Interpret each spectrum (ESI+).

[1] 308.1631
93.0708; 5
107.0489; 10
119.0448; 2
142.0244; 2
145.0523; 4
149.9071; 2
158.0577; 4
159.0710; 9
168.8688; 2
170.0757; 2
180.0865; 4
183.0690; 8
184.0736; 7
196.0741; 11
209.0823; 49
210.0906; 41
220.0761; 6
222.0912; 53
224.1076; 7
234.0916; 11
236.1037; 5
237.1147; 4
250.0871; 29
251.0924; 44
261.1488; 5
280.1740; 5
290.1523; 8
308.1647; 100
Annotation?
Ion C20H22NO2+, likely [M+H]+ of C20H21NO2; structure open. Elutes at 5.6 min.
Peak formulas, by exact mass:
- 107.0489 = C7H7O+
- 196.0741 = C13H10NO+
- 209.0823 = C14H11NO+•
- 210.0906 = C14H12NO+ (C6H10O lost)
- 220.0761 = C15H10NO+ (C5H12O lost)
- 222.0912 = C15H12NO+ (C5H10O lost)
- 234.0916 = C16H12NO+ (C4H10O lost)
- 251.0924 = C16H13NO2+•
- 290.1523 = C20H20NO+ (H2O lost)
- 308.1647 = C20H22NO2+ (precursor)

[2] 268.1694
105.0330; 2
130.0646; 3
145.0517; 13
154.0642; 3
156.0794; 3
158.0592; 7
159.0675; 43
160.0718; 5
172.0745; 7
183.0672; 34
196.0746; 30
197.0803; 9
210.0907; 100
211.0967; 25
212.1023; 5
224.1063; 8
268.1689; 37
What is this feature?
Ion C18H22NO+, likely [M+H]+ of C18H21NO; structure open. Elutes at 5.8 min.
Peak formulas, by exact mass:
- 145.0517 = C9H7NO+•
- 158.0592 = C10H8NO+
- 159.0675 = C10H9NO+•
- 172.0745 = C11H10NO+ (C7H12 lost)
- 183.0672 = C12H9NO+•
- 196.0746 = C13H10NO+ (C5H12 lost)
- 210.0907 = C14H12NO+ (C4H10 lost)
- 224.1063 = C15H14NO+ (C3H8 lost)
- 268.1689 = C18H22NO+ (precursor)
Possible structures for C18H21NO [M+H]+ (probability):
- CCCCCC=CC=Cc1cc(=O)c2ccccc2[nH]1 (in silico): 0.11
- CCCCC=C1CC1c1[nH]c2ccccc2c(=O)c1C: 0.05
- something else: 0.84

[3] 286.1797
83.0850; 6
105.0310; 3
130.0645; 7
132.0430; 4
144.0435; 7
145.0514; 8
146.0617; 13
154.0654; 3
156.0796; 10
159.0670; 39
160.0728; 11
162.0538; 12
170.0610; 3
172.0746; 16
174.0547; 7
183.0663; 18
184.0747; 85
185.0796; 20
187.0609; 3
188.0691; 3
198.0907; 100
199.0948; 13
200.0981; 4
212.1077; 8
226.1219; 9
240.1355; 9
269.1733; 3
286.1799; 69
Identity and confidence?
Level 3: C18H23NO2 | [M+H]+ | CCCCCC=CCc1c(C)c(O)c2ccccc2[n+]1[O-] or isomer. Elutes at 5.8 min.
Peak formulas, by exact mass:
- 130.0645 = C9H8N+
- 144.0435 = C9H6NO+
- 156.0796 = C11H10N+
- 159.0670 = C10H9NO+•
- 162.0538 = C9H8NO2+
- 172.0746 = C11H10NO+
- 174.0547 = C10H8NO2+
- 184.0747 = C12H10NO+
- 188.0691 = C11H10NO2+ (C7H14 lost)
- 198.0907 = C13H12NO+ (C5H12O lost)
- 226.1219 = C15H16NO+ (C3H8O lost)
- 286.1799 = C18H24NO2+ (precursor)

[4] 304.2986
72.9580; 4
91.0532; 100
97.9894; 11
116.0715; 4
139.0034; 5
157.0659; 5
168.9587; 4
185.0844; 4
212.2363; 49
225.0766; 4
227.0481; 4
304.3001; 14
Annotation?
Composition C21H38N+; not identified further. Class: Benzene and substituted derivatives. Elutes at 6.2 min.
Peak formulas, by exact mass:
- 91.0532 = C7H7+
- 212.2363 = C14H30N+ (C7H8 lost)
- 304.3001 = C21H38N+ (precursor)

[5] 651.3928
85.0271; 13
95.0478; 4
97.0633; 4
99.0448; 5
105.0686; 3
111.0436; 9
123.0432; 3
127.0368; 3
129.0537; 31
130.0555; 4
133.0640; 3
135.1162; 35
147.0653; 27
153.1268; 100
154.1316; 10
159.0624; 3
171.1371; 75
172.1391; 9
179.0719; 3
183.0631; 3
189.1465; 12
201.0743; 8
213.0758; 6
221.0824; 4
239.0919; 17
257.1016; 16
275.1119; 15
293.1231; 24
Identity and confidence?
Composition C32H59O13+; not identified further. Class: Fatty Acyls. Elutes at 6.7 min.
Peak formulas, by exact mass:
- 111.0436 = C6H7O2+
- 129.0537 = C6H9O3+
- 135.1162 = C10H15+
- 147.0653 = C6H11O4+
- 153.1268 = C10H17O+
- 171.1371 = C10H19O2+
- 201.0743 = C9H13O5+
- 213.0758 = C10H13O5+
- 239.0919 = C12H15O5+
- 257.1016 = C12H17O6+
- 275.1119 = C12H19O7+
- 293.1231 = C12H21O8+

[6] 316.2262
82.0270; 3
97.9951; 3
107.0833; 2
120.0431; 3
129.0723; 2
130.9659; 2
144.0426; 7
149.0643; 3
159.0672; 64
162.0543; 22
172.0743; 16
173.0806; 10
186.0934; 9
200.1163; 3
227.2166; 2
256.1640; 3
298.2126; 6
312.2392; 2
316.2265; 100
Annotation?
Composition C20H30NO2+; not identified further. Another ion of the same compound would help confirm this. Elutes at 6.9 min.
Peak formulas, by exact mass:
- 120.0431 = C7H6NO+
- 159.0672 = C10H9NO+•
- 162.0543 = C9H8NO2+
- 172.0743 = C11H10NO+
- 316.2265 = C20H30NO2+ (precursor)

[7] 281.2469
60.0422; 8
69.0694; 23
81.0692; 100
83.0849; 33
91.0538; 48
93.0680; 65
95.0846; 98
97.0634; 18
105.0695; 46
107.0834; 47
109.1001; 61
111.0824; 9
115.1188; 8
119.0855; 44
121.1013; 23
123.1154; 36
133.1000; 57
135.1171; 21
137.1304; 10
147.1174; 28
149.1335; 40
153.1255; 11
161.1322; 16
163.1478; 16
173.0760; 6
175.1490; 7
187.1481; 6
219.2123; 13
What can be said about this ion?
Composition C18H33O2+; not identified further. Elutes at 7.1 min.
Peak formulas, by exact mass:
- 69.0694 = C5H9+
- 81.0692 = C6H9+
- 83.0849 = C6H11+
- 91.0538 = C7H7+
- 95.0846 = C7H11+
- 105.0695 = C8H9+
- 109.1001 = C8H13+
- 119.0855 = C9H11+
- 121.1013 = C9H13+
- 133.1000 = C10H13+
- 135.1171 = C10H15+
- 147.1174 = C11H15+
- 163.1478 = C12H19+

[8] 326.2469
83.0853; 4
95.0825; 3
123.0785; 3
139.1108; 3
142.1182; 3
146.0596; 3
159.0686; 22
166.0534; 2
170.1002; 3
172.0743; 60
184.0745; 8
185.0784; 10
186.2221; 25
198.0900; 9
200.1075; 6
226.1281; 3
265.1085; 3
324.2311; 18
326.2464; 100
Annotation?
Ion C22H32NO+, likely [M+H]+ of C22H31NO; structure open. Class: Quinolines and derivatives. Elutes at 7.2 min.
Peak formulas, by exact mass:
- 83.0853 = C6H11+
- 139.1108 = C9H15O+
- 146.0596 = C9H8NO+
- 172.0743 = C11H10NO+
- 184.0745 = C12H10NO+
- 198.0900 = C13H12NO+
- 200.1075 = C13H14NO+
- 326.2464 = C22H32NO+ (precursor)
Possible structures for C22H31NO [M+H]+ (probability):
- 2-[(E)-tridec-4-enyl]-1H-quinolin-4-one, CCCCCCCCC=CCCCc1cc(=O)c2ccccc2[nH]1: 0.30
- something else: 0.70

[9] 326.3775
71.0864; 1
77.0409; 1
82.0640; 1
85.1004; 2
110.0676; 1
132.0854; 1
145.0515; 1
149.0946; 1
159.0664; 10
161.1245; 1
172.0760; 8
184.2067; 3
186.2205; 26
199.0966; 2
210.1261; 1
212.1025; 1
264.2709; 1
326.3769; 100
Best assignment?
Didecyl-dimethylammonium, CCCCCCCCCC[N+](C)(C)CCCCCCCCCC or a close isomer (C22H48N, [M]+). Class: Organonitrogen compounds. Elutes at 7.3 min.
Peak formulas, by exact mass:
- 85.1004 = C6H13+
- 186.2205 = C12H28N+
- 326.3769 = C22H48N+ (precursor)
Possible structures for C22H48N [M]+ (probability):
- Didecyl-dimethylammonium, CCCCCCCCCC[N+](C)(C)CCCCCCCCCC: 0.94
- something else: 0.06

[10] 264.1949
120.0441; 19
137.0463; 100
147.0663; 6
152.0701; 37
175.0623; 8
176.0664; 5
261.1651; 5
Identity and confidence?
Ion C16H26NO2+, likely [M+H]+ of C16H25NO2; structure open. Class: Benzene and substituted derivatives. Elutes at 7.8 min.
Peak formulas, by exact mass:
- 120.0441 = C7H6NO+
- 137.0463 = C7H7NO2+•
- 152.0701 = C8H10NO2+
Possible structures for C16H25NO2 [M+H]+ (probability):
- 2-ethylhexyl 4-(methylamino)benzoate, CCCCC(CC)COC(=O)c1ccc(NC)cc1: 0.30
- octan-2-yl 4-(methylamino)benzoate, CCCCCCC(C)OC(=O)c1ccc(NC)cc1: 0.08
- something else: 0.62

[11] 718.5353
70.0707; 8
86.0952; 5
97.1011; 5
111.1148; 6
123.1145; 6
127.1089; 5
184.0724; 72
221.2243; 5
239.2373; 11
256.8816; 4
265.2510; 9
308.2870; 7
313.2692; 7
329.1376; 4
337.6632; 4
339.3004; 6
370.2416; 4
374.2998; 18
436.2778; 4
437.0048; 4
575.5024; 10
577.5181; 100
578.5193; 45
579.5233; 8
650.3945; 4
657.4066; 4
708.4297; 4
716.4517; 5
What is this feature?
Composition C39H77NO8P+; not identified further. Class: Glycerophospholipids. Elutes at 8.2 min.
Peak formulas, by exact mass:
- 86.0952 = C5H12N+
- 97.1011 = C7H13+
- 184.0724 = C5H15NO4P+
- 239.2373 = C16H31O+
- 265.2510 = C18H33O+
- 575.5024 = C37H67O4+
- 577.5181 = C37H69O4+

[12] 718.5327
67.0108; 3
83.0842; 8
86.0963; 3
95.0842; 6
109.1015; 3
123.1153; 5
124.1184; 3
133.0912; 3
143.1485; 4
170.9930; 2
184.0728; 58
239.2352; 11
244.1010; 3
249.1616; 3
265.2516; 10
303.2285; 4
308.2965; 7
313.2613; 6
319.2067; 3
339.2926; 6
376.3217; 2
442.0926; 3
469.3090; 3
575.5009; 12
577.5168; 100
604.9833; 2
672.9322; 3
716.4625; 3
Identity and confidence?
Composition C39H77NO8P+; not identified further. Class: Glycerophospholipids. Elutes at 8.7 min.
Peak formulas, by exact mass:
- 184.0728 = C5H15NO4P+
- 239.2352 = C16H31O+
- 265.2516 = C18H33O+
- 575.5009 = C37H67O4+
- 577.5168 = C37H69O4+

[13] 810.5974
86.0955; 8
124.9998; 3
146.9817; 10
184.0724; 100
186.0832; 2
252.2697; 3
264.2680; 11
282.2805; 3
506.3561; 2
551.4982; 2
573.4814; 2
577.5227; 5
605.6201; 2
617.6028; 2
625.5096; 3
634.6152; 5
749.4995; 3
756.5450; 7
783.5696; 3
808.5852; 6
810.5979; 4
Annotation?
[M+H]+ of PC 38:4, C46H84NO8P. Elutes at 8.9 min.
Peak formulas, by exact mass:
- 86.0955 = C5H12N+
- 184.0724 = C5H15NO4P+
- 264.2680 = C18H34N+
- 810.5979 = C46H85NO8P+ (precursor)

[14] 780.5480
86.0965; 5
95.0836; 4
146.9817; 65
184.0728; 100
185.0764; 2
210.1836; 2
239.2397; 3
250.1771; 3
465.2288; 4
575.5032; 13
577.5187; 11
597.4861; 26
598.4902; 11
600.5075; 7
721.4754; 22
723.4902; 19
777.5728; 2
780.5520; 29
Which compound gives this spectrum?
Composition C42H80NNaO8P+; not identified further. Class: Glycerophospholipids. Elutes at 9.0 min.
Peak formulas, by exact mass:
- 86.0965 = C5H12N+
- 146.9817 = C2H5NaO4P+
- 575.5032 = C37H67O4+
- 577.5187 = C37H69O4+
- 721.4754 = C39H71NaO8P+ (C3H9N lost)
- 723.4902 = C39H73NaO8P+ (C3H7N lost)
- 780.5520 = C42H80NNaO8P+ (precursor)

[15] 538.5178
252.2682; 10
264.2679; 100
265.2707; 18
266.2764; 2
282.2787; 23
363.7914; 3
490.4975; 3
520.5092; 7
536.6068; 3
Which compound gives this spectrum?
[M+H]+ of Cer 18:1;O2/16:0, C34H67NO3 (rule-based lipid annotation). Double-bond positions are not determined. Elutes at 9.9 min.
Peak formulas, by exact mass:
- 252.2682 = C17H34N+
- 264.2679 = C18H34N+
- 282.2787 = C18H36NO+
- 520.5092 = C34H66NO2+ (H2O lost)

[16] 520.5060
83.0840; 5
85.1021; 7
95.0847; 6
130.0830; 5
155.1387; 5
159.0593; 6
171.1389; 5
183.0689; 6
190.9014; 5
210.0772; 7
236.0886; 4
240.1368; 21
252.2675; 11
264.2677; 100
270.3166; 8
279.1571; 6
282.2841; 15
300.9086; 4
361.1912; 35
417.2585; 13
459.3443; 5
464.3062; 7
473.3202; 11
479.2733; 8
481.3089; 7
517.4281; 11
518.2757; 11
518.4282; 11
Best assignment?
ceramide; Cer 18:1;O2/16:0; C34H67NO3; [M+H-H2O]+. Elutes at 10.1 min.
Peak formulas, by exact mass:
- 95.0847 = C7H11+
- 252.2675 = C17H34N+
- 264.2677 = C18H34N+

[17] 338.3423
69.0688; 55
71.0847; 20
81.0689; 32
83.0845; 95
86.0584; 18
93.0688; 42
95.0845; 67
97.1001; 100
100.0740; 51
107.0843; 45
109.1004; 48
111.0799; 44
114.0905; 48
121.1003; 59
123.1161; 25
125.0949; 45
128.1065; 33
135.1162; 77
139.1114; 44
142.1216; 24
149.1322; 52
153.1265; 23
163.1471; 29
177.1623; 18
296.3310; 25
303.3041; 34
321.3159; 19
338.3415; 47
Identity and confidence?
Composition C22H44NO+; not identified further. Class: Fatty Acyls. Elutes at 10.2 min.
Peak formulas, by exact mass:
- 69.0688 = C5H9+
- 71.0847 = C5H11+
- 81.0689 = C6H9+
- 83.0845 = C6H11+
- 93.0688 = C7H9+
- 95.0845 = C7H11+
- 97.1001 = C7H13+
- 107.0843 = C8H11+
- 109.1004 = C8H13+
- 111.0799 = C7H11O+
- 114.0905 = C6H12NO+
- 121.1003 = C9H13+
- 123.1161 = C9H15+
- 125.0949 = C8H13O+
- 128.1065 = C7H14NO+
- 135.1162 = C10H15+
- 139.1114 = C9H15O+
- 142.1216 = C8H16NO+
- 149.1322 = C11H17+
- 153.1265 = C10H17O+
- 163.1471 = C12H19+
- 177.1623 = C13H21+
- 296.3310 = C20H42N+ (C2H2O lost)
- 303.3041 = C22H39+ (H2O + NH3 lost)
- 321.3159 = C22H41O+ (NH3 lost)
- 338.3415 = C22H44NO+ (precursor)

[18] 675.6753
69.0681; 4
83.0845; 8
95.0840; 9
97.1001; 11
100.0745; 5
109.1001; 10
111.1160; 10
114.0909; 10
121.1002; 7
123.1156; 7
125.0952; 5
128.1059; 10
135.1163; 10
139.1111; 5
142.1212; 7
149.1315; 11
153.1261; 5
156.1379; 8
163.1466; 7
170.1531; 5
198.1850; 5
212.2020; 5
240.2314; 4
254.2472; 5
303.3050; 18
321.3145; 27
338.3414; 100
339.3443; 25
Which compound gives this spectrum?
Composition C44H87N2O2+; not identified further. Class: Fatty Acyls. Elutes at 10.2 min.
Peak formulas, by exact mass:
- 83.0845 = C6H11+
- 97.1001 = C7H13+
- 100.0745 = C5H10NO+
- 109.1001 = C8H13+
- 111.1160 = C8H15+
- 114.0909 = C6H12NO+
- 121.1002 = C9H13+
- 123.1156 = C9H15+
- 125.0952 = C8H13O+
- 128.1059 = C7H14NO+
- 135.1163 = C10H15+
- 139.1111 = C9H15O+
- 149.1315 = C11H17+
- 153.1261 = C10H17O+
- 156.1379 = C9H18NO+
- 170.1531 = C10H20NO+
- 198.1850 = C12H24NO+
- 240.2314 = C15H30NO+
- 254.2472 = C16H32NO+
- 303.3050 = C22H39+
- 321.3145 = C22H41O+
- 338.3414 = C22H44NO+

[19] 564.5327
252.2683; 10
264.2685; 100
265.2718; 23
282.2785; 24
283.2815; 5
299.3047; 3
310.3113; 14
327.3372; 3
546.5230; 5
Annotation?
[M+H]+ of Cer 18:1;O2/18:1, C36H69NO3 (rule-based lipid annotation). Double-bond positions are not determined. Elutes at 10.3 min.
Peak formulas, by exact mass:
- 252.2683 = C17H34N+
- 264.2685 = C18H34N+
- 282.2785 = C18H36NO+
- 546.5230 = C36H68NO2+ (H2O lost)

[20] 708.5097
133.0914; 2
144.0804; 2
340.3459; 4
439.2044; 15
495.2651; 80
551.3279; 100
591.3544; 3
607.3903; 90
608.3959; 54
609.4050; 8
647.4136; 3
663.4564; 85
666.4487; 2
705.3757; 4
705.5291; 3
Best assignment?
Unknown. Elutes at 11.0 min.

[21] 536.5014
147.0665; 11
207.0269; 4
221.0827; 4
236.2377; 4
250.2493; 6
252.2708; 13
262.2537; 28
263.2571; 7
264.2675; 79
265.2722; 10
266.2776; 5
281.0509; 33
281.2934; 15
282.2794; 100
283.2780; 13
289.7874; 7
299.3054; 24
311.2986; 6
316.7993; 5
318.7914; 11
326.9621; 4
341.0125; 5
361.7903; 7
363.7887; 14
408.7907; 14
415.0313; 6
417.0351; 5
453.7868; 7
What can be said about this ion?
Lipid: Cer 34:2;O2 (C34H65NO3, [M+H]+). Only the total of carbons and double bonds is known. Elutes at 11.8 min.
Peak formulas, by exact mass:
- 264.2675 = C18H34N+
- 282.2794 = C18H36NO+

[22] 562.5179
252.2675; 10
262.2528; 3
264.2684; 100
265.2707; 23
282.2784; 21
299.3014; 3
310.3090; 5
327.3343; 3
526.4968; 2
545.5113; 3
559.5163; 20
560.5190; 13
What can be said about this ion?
Head-group and chain ions give ceramide: Cer 18:1;O2/18:2, C36H67NO3, [M+H]+. Double-bond positions are not determined. Elutes at 11.9 min.
Peak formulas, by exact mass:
- 252.2675 = C17H34N+
- 264.2684 = C18H34N+
- 282.2784 = C18H36NO+
- 310.3090 = C20H40NO+

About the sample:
Species: Pseudomonas aeruginosa
Instrument: impact
Study design: Pseudomonas aeruginosa PAO1 was grown statically for 72 h in synthetic cystic fibrosis sputum medium (SCFM1) with or without 0.5% porcine gastric mucin. The study asks how mucin changes secondary metabolite production, including siderophores. Uninoculated medium controls and standard mixes were also run.
Preparation in this study: Cultures extracted with 1:1 ethyl acetate/methanol, dried, resuspended in methanol with glycocholic acid, diluted 10-fold. Bruker Maxis II qTOF, Agilent UPLC, Kinetex C18, 9 min water-acetonitrile gradient with 0.1% formic acid, positive mode data-dependent MS/MS.
Sample metadata: strain: PAO1; time: 72 h; medium: SCFM1 with 0.5% porcine gastric mucin
Project: Porcine Gastric Mucin Impacts Pseudomonas aeruginosa Chemotype
Tags: mucin, porcine gastric mucin, artificial sputum medium, ASM
MassIVE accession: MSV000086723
